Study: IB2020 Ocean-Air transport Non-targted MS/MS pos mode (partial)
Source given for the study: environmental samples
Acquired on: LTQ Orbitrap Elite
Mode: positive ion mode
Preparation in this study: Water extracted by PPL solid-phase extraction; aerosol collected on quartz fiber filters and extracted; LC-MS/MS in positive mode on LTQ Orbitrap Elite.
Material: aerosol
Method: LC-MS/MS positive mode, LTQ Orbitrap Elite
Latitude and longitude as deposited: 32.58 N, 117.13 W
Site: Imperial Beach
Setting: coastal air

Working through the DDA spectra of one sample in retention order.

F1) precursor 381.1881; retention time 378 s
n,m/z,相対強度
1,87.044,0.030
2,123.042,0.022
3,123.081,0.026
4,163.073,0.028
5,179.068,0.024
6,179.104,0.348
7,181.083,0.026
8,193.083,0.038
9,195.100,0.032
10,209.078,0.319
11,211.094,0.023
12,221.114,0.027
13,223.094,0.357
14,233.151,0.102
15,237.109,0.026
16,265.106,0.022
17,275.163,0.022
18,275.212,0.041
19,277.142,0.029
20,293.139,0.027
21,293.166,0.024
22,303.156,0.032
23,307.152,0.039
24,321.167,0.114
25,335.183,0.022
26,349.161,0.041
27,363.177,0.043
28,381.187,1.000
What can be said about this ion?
Ion C18H30NaO7+, likely [M+Na]+ of C18H30O7; structure open. Estimated probability 0.95.
Peak assignments: 87.044 C4H7O2+; 123.042 C5H8NaO2+; 123.081 C8H11O+; 163.073 C8H12NaO2+; 179.068 C8H12NaO3+; 179.104 C9H16NaO2+; 181.083 C8H14NaO3+; 193.083 C9H14NaO3+; 209.078 C9H14NaO4+; 221.114 C11H18NaO3+; 223.094 C10H16NaO4+; 233.151 C13H22NaO2+; 237.109 C11H18NaO4+; 275.163 C17H23O3+; 277.142 C16H21O4+; 303.156 C16H24NaO4+ loss of C2H6O3; 321.167 C16H26NaO5+ loss of C2H4O2; 335.183 C17H28NaO5+ loss of CH2O2; 349.161 C17H26NaO6+ loss of CH4O; 363.177 C18H28NaO6+ loss of H2O; 381.187 precursor

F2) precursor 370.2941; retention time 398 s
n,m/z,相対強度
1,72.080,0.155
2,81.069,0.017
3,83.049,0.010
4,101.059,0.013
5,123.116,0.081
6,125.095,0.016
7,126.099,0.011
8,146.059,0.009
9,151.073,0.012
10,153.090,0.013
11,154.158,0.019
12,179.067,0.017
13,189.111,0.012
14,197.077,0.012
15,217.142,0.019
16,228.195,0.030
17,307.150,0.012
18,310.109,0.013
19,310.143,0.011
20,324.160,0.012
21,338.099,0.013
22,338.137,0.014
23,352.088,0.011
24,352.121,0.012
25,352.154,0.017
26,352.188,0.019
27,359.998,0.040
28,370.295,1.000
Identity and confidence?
The ion is C21H40NO4+. Estimated probability 0.99.
Peak assignments: 72.080 C4H10N+; 81.069 C6H9+; 83.049 C5H7O+; 101.059 C5H9O2+; 123.116 C9H15+; 125.095 C8H13O+; 146.059 C9H8NO+; 153.090 C9H13O2+; 154.158 C10H20N+; 189.111 C9H17O4+; 217.142 C11H21O4+; 228.195 C13H26NO2+; 370.295 precursor

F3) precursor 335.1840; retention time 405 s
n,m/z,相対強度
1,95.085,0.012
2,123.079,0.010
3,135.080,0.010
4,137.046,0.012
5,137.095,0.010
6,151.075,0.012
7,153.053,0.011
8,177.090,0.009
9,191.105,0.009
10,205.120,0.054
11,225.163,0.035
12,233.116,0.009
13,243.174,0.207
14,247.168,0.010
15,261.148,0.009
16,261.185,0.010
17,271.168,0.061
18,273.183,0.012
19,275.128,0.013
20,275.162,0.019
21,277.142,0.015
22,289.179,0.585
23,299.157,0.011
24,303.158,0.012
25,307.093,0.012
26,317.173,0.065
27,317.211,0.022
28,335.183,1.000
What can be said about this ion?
Ion C19H27O5+, likely [M+H]+ of C19H26O5; structure open. Estimated probability 0.86.
Peak assignments: 225.163 C17H21+; 243.174 C17H23O+ loss of C2H4O4; 271.168 C18H23O2+ loss of CH2O2 + H2O; 289.179 C18H25O3+ loss of CH2O2; 317.173 C19H25O4+ loss of H2O; 335.183 precursor

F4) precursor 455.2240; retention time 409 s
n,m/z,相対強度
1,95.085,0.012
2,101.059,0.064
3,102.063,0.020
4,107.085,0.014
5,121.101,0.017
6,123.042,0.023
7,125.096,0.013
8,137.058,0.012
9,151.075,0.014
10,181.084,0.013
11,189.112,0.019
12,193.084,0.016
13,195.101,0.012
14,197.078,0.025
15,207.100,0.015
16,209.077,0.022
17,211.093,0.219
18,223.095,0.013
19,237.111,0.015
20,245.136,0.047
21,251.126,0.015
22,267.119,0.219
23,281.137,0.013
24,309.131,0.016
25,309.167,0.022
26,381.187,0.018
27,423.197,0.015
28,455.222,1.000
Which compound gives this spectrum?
Ion C21H36NaO9+, likely [M+Na]+ of C21H36O9; structure open. Estimated probability 0.94.
Peak assignments: 95.085 C7H11+; 101.059 C5H9O2+; 107.085 C8H11+; 121.101 C9H13+; 123.042 C5H8NaO2+; 125.096 C8H13O+; 137.058 C8H9O2+; 151.075 C9H11O2+; 181.084 C10H13O3+; 189.112 C9H17O4+; 193.084 C9H14NaO3+; 195.101 C11H15O3+; 197.078 C8H14NaO4+; 207.100 C12H15O3+; 209.077 C9H14NaO4+; 211.093 C9H16NaO4+; 237.111 C13H17O4+; 251.126 C14H19O4+; 267.119 C12H20NaO5+; 281.137 C15H21O5+; 381.187 C18H30NaO7+ loss of C3H6O2; 423.197 C20H32NaO8+ loss of CH4O; 455.222 precursor

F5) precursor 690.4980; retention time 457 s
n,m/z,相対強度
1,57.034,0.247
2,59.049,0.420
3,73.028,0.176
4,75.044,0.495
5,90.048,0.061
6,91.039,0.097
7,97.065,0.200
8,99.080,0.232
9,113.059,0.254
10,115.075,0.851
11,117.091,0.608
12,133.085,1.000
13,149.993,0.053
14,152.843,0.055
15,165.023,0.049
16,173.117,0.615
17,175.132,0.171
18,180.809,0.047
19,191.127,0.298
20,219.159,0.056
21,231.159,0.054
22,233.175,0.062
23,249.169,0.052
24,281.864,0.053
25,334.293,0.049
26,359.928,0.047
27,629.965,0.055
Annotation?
Ion C33H72NO13+, likely [M+NH4]+ of C33H68O13; structure open. Estimated probability 0.91.
Peak assignments: 57.034 C3H5O+; 59.049 C3H7O+; 73.028 C3H5O2+; 75.044 C3H7O2+; 91.039 C3H7O3+; 97.065 C6H9O+; 99.080 C6H11O+; 113.059 C6H9O2+; 115.075 C6H11O2+; 117.091 C6H13O2+; 133.085 C6H13O3+; 173.117 C9H17O3+; 175.132 C9H19O3+; 191.127 C9H19O4+; 219.159 C11H23O4+; 249.169 C12H25O5+
